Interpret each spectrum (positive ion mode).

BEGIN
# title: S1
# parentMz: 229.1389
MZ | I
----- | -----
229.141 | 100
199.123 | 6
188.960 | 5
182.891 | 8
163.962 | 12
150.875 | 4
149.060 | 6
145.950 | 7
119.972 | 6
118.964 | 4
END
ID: Unassigned. Retention 660 s.

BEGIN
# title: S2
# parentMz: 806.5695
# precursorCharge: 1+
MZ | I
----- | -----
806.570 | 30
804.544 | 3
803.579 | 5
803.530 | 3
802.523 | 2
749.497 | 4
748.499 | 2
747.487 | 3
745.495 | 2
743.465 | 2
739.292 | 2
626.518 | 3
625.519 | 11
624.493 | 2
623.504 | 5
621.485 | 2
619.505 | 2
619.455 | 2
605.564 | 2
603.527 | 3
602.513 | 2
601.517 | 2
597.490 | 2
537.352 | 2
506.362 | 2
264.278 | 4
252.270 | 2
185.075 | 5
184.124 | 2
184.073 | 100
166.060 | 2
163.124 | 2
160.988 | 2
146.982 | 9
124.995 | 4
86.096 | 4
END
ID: Likely formula C46H80NO8P ([M+H]+, ion C46H81NO8P+). (p = 0.91). Retention 683 s.
Peak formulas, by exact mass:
  806.570 C46H81NO8P+ (precursor)
  184.073 C5H15NO4P+
  86.096 C5H12N+

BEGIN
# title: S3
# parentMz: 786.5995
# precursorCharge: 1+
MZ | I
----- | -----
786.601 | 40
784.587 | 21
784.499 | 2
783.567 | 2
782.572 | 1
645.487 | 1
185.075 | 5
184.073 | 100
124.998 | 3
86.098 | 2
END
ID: Lipid: PC 36:2 (C44H84NO8P, [M+H]+). Sum composition; the individual chains are not resolved. Retention 688 s.
Peak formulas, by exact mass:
  786.601 C44H85NO8P+ (precursor)
  184.073 C5H15NO4P+

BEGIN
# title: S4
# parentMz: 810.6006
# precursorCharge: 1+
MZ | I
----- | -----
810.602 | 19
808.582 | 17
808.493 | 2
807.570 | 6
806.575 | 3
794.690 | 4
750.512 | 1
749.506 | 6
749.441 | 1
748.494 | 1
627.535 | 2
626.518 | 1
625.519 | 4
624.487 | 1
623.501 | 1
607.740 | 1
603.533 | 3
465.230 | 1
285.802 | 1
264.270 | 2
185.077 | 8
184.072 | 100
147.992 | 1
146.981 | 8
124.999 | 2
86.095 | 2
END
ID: Likely formula C46H84NO8P ([M+H]+, ion C46H85NO8P+). Class: Glycerophospholipids. (p = 0.94). Retention 689 s.
Peak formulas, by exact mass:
  810.602 C46H85NO8P+ (precursor)
  184.072 C5H15NO4P+

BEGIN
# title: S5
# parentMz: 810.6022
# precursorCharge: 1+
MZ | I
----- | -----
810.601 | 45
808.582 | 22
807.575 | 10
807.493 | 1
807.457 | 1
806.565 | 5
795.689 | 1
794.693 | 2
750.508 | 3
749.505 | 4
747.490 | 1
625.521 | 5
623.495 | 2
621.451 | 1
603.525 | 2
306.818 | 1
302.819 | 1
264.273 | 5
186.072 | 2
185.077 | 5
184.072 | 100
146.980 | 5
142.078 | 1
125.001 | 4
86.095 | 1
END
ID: Likely formula C46H84NO8P ([M+H]+, ion C46H85NO8P+). Class: Glycerophospholipids. (p = 0.93). Retention 692 s.
Peak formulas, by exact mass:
  810.601 C46H85NO8P+ (precursor)
  184.072 C5H15NO4P+

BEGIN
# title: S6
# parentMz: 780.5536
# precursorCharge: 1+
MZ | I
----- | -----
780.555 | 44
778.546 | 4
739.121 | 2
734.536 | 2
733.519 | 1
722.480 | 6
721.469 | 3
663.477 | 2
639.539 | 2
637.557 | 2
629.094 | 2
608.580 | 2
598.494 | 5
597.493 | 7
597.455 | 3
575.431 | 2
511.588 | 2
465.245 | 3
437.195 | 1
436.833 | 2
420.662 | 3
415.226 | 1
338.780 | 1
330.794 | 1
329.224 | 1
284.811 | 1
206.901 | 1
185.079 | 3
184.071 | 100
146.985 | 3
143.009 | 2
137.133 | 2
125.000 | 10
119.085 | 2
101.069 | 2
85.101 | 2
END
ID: Composition C42H80NNaO8P+; not identified further. Class: Glycerophospholipids. Another ion of the same compound would help confirm this. (p = 0.93). Retention 695 s.

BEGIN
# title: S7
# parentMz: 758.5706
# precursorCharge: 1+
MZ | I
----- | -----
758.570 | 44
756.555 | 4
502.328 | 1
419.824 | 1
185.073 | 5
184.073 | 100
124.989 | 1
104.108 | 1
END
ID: Level 3: PC 34:2 | C42H80NO8P | [M+H]+. Retention 698 s.
Peak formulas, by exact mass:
  758.570 C42H81NO8P+ (precursor)
  184.073 C5H15NO4P+

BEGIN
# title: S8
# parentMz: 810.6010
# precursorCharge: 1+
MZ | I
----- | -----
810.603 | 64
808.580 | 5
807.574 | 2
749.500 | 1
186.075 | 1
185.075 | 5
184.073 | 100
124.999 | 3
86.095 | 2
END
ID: Level 3: PC 38:4 | C46H84NO8P | [M+H]+. Only the total of carbons and double bonds is known. Retention 703 s.
Peak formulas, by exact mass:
  810.603 C46H85NO8P+ (precursor)
  184.073 C5H15NO4P+

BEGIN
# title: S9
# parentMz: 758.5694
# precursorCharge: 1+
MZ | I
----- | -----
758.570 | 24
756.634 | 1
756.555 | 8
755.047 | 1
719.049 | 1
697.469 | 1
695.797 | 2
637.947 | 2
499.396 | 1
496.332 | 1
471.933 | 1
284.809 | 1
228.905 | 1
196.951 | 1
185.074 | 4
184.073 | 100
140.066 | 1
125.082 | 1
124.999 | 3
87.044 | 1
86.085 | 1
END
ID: Lipid: PC 34:2 (C42H80NO8P, [M+H]+). Only the total of carbons and double bonds is known. Retention 726 s.
Peak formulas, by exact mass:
  758.570 C42H81NO8P+ (precursor)
  184.073 C5H15NO4P+

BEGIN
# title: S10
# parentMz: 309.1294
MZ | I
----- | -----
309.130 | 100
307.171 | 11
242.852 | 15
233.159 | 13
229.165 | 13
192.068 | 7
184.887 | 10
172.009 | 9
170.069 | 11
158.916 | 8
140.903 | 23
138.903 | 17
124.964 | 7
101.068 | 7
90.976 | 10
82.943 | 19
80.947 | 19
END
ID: No annotation. Retention 728 s.

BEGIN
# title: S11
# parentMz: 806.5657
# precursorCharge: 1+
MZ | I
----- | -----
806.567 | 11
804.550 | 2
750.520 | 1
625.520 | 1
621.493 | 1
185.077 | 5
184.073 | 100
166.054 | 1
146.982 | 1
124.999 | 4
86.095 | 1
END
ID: Lipid: PC 38:6 (C46H80NO8P, [M+H]+). Retention 729 s.
Peak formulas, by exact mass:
  806.567 C46H81NO8P+ (precursor)
  184.073 C5H15NO4P+
  124.999 C2H6O4P+

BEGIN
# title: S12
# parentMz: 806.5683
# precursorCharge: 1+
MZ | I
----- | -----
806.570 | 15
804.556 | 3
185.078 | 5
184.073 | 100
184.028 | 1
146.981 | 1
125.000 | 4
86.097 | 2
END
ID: Fragments are those of a phosphatidylcholine. Mass fits PC 38:6, C46H80NO8P, as [M+H]+. Retention 732 s.
Peak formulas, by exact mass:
  806.570 C46H81NO8P+ (precursor)
  184.073 C5H15NO4P+
  125.000 C2H6O4P+

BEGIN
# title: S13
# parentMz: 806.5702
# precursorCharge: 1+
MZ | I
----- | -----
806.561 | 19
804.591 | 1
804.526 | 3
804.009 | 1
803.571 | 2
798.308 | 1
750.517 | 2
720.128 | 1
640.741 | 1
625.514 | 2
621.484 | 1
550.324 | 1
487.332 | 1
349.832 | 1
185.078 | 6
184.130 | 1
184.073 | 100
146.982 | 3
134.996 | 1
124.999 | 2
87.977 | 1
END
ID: Likely formula C46H80NO8P ([M+H]+, ion C46H81NO8P+). (p = 0.90). Retention 770 s.
Peak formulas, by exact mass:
  806.561 C46H81NO8P+ (precursor)
  184.073 C5H15NO4P+

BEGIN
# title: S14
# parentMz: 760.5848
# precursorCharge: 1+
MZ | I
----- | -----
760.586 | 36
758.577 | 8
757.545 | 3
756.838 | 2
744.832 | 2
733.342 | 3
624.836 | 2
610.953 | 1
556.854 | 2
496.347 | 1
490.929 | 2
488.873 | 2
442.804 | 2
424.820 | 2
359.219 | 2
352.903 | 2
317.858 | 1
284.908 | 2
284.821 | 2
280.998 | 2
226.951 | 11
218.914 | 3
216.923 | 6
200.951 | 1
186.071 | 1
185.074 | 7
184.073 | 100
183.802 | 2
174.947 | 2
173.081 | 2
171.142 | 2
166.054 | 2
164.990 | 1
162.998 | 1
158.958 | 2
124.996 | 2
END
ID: phosphatidylcholine; PC 34:1; C42H82NO8P; [M+H]+. Retention 875 s.
Peak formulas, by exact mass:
  760.586 C42H83NO8P+ (precursor)
  184.073 C5H15NO4P+

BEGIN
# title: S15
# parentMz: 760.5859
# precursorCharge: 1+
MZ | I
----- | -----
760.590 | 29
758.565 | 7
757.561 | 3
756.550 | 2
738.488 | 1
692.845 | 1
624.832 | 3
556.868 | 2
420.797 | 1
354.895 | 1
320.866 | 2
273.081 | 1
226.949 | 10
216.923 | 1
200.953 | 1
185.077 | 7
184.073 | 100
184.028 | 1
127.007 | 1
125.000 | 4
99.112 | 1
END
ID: [M+H]+ of PC 34:1, C42H82NO8P (rule-based lipid annotation). Retention 877 s.
Peak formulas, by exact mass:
  760.590 C42H83NO8P+ (precursor)
  184.073 C5H15NO4P+

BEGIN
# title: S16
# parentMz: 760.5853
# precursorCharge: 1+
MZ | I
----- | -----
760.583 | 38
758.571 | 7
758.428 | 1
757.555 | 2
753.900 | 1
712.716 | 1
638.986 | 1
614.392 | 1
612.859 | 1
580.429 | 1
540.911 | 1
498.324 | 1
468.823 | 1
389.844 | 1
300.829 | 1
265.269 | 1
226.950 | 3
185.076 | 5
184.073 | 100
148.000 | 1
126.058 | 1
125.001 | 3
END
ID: PC 34:1, C42H82NO8P, [M+H]+; phosphatidylcholine by its class-specific fragments. Retention 883 s.
Peak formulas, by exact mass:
  760.583 C42H83NO8P+ (precursor)
  184.073 C5H15NO4P+

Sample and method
Organism: Mus musculus
Mass spectrometer: Bruker impact HD (Q-TOF)
Study design: Metabolomics of maternal and fetal tissues and biofluids in a mouse maternal immune stimulation (MIA) model at embryonic day 17.5. Dams were injected with saline or poly(I:C), and many organs were sampled to study the fetomaternal metabolome and the microbiome's role.
Preparation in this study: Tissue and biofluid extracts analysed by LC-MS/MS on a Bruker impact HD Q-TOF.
Time: embryonic day 17.5
Title: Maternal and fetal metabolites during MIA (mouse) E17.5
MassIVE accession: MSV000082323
